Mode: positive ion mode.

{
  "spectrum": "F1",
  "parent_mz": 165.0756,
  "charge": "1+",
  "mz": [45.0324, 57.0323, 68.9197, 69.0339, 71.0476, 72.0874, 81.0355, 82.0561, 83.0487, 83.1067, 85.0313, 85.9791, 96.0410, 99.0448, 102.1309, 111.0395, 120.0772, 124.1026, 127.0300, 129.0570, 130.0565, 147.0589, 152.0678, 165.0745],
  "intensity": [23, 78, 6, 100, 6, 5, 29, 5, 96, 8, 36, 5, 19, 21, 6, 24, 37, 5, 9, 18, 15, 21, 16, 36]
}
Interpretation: Composition C6H13O5+; not identified further. (p = 1.00). Elutes at 3.8 min.
Peak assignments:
  45.0324 C2H5O+
  57.0323 C3H5O+
  69.0339 C4H5O+ loss of C2H8O4
  83.0487 C5H7O+ loss of CH6O4
  99.0448 C5H7O2+ loss of CH6O3
  165.0745 C6H13O5+ precursor
Ranked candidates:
  1,5-anhydro-glucitol, OCC1OCC(O)C(O)C1O as [M+H]+: 8%
  Mannitol, OCC(O)C(O)C(O)C(O)CO as [M+H-H2O]+: 7%
  2-[(1R)-1,2-dihydroxyethyl]oxolane-3,4-diol, OCC(O)C1OCC(O)C1O as [M+H]+: 7%
  oxepane-2,3,5,6-tetrol, OC1COC(O)C(O)CC1O as [M+H]+: 4%
  not listed: 74%

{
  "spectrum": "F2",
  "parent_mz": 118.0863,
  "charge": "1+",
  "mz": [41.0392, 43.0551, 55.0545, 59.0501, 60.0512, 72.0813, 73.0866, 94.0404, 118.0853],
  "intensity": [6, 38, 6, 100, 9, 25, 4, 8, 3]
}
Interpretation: Composition C5H12NO2+; not identified further. Class: Carboxylic acids and derivatives. (p = 1.00). Elutes at 4.3 min.
Peak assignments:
  41.0392 C3H5+ loss of C2H7NO2
  43.0551 C3H7+ loss of C2H5NO2
  55.0545 C4H7+ loss of CH5NO2
  59.0501 C3H7O+ loss of C2H5NO
  72.0813 C4H10N+ loss of CH2O2
  118.0853 C5H12NO2+ precursor

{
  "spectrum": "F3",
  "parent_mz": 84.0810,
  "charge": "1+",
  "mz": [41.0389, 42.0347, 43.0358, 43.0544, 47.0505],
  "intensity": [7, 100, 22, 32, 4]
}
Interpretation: Composition C5H10N+; not identified further. Class: Organonitrogen compounds. (p = 0.99). Elutes at 7.5 min.
Peak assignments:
  41.0389 C3H5+ loss of C2H5N
  42.0347 C2H4N+ loss of C3H6
  43.0544 C3H7+ loss of C2H3N

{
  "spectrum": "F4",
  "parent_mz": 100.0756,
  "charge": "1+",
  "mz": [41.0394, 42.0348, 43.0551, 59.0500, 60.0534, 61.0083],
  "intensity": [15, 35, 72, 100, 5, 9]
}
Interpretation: Composition C5H10NO+; not identified further. (p = 0.95). Elutes at 12.3 min.
Peak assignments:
  41.0394 C3H5+ loss of C2H5NO
  42.0348 C2H4N+ loss of C3H6O
  43.0551 C3H7+ loss of C2H3NO
  59.0500 C3H7O+ loss of C2H3N

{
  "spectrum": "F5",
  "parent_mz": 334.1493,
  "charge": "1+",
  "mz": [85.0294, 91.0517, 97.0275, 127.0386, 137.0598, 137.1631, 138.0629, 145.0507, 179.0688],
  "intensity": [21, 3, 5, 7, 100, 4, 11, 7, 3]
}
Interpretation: [M+NH4]+ of C14H20O8. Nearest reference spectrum 2-Hydroxy-4-(2-hydroxyethyl)phenyl-beta-D-glucopyranoside, OCCc1ccc(OC2OC(CO)C(O)C(O)C2O)c(O)c1; the fit is partial, so an isomer is as likely. Class: Organooxygen compounds. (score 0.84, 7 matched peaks). Elutes at 19.2 min.
Peak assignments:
  127.0386 C6H7O3+
  137.0598 C8H9O2+
  179.0688 C10H11O3+

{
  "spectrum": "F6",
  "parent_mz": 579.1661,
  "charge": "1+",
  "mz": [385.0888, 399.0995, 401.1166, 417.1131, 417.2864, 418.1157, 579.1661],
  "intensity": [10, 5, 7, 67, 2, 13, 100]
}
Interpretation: C25H32NaO14+; most likely C25H32O14 as [M+Na]+. No structure assigned. Class: Prenol lipids. (p = 0.96). Elutes at 22.4 min.
Peak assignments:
  385.0888 C18H18NaO8+
  401.1166 C19H22NaO8+
  417.1131 C19H22NaO9+
  579.1661 C25H32NaO14+ precursor
Ranked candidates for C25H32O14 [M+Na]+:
  CC=C1C(OC2OC(CO)C(O)C(O)C2O)OC=C(C(=O)OC)C1CC(=O)OCC(O)c1ccc(O)c(O)c1: 9%
  10-Hydroxyoleuropein, COC(=O)C1=COC(OC2OC(CO)C(O)C(O)C2O)C(=CCO)C1CC(=O)OCCc1ccc(O)c(O)c1: 9%
  not listed: 82%

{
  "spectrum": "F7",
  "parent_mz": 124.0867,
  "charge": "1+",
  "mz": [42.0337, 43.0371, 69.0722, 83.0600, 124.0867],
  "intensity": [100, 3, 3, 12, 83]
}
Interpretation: C6H10N3+; most likely C6H9N3 as [M+H]+. No structure assigned. (p = 0.91). Elutes at 37.2 min.
Peak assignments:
  42.0337 C2H4N+ loss of C4H6N2
  83.0600 C4H7N2+ loss of C2H3N
  124.0867 C6H10N3+ precursor
Ranked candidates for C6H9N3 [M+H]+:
  2,4,6-trimethyl-1,3,5-triazine, Cc1nc(C)nc(C)n1: 25%
  3,3'-Iminobispropanenitrile, N#CCCNCCC#N: 10%
  2,5-dimethylpyrimidin-4-amine, Cc1ncc(C)c(N)n1: 3%
  not listed: 62%

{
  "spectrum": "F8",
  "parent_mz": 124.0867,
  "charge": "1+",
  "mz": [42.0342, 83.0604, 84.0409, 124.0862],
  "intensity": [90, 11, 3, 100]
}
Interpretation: C6H10N3+; most likely C6H9N3 as [M+H]+. No structure assigned. (p = 0.92). Elutes at 39.4 min.
Peak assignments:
  42.0342 C2H4N+ loss of C4H6N2
  83.0604 C4H7N2+ loss of C2H3N
  124.0862 C6H10N3+ precursor
Ranked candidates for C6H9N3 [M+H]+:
  2,4,6-trimethyl-1,3,5-triazine, Cc1nc(C)nc(C)n1: 25%
  3,3'-Iminobispropanenitrile, N#CCCNCCC#N: 10%
  2,5-dimethylpyrimidin-4-amine, Cc1ncc(C)c(N)n1: 3%
  not listed: 62%

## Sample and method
Source: Fraxinus excelsior
Instrument: 6520 Q-TOF LC/MS (Agilent)
This injection: genotype: tree genotype F; material: leaf; extract: 80% methanol; health: high susceptibility to ash dieback
Study: MetaboLights MTBLS372 - GNPS Metabolomic profiling of Fraxinus excelsior genotypes tolerant or susceptible to ash dieback disease reveals changes in iridoid glycosides
